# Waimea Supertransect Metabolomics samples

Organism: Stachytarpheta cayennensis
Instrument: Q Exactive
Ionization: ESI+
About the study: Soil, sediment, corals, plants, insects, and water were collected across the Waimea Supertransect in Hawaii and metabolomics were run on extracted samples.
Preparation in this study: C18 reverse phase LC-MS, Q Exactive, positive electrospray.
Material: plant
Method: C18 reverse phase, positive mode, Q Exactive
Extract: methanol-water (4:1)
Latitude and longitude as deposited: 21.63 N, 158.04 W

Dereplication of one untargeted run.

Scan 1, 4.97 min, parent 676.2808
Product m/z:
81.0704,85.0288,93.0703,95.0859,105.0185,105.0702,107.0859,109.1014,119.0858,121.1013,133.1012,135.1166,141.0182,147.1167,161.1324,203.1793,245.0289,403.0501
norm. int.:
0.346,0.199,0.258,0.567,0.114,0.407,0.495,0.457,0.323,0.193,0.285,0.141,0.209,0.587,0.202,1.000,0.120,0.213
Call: Likely formula C30H42O16 ([M+NH4]+, ion C30H46NO16+). (p = 0.83).
Assigned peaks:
- 403.0501 C15H15O13+
- 245.0289 C9H9O8+
- 203.1793 C15H23+
- 161.1324 C12H17+
- 147.1167 C11H15+
- 141.0182 C6H5O4+
- 135.1166 C10H15+
- 133.1012 C10H13+
- 121.1013 C9H13+
- 119.0858 C9H11+
- 109.1014 C8H13+
- 107.0859 C8H11+
- 105.0702 C8H9+
- 105.0185 C3H5O4+
- 95.0859 C7H11+
- 93.0703 C7H9+
- 85.0288 C4H5O2+
- 81.0704 C6H9+

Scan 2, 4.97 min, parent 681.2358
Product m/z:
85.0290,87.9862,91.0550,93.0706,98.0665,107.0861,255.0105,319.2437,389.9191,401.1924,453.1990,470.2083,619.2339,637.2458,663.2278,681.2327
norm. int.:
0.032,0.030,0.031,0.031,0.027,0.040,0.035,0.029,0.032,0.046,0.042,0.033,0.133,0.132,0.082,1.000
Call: C33H39F2O13+ fits the precursor and fragments; [M+H]+ of C33H38F2O13. Structure not assigned.
Assigned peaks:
- 681.2327 C33H39F2O13+ (precursor)
- 663.2278 C33H37F2O12+ (loss of H2O)
- 637.2458 C32H39F2O11+ (loss of CO2)
- 619.2339 C32H37F2O10+ (loss of CH2O3)
- 470.2083 C30H30O5+•
- 255.0105 C11H5F2O5+
- 85.0290 C4H5O2+

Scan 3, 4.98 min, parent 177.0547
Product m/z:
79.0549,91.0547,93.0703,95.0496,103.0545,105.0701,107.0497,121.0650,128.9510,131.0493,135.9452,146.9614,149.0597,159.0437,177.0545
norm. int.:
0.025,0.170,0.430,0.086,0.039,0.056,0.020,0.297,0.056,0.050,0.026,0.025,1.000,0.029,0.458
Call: Ion formula C10H9O3+; adduct and structure open. Class: Benzofurans. (p = 1.00).
Assigned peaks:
- 177.0545 C10H9O3+ (precursor)
- 149.0597 C9H9O2+ (loss of CO)
- 131.0493 C9H7O+ (loss of CH2O2)
- 121.0650 C8H9O+ (loss of C2O2)
- 105.0701 C8H9+ (loss of C2O3)
- 95.0496 C6H7O+ (loss of C4H2O2)
- 93.0703 C7H9+ (loss of C3O3)
- 91.0547 C7H7+ (loss of C3H2O3)
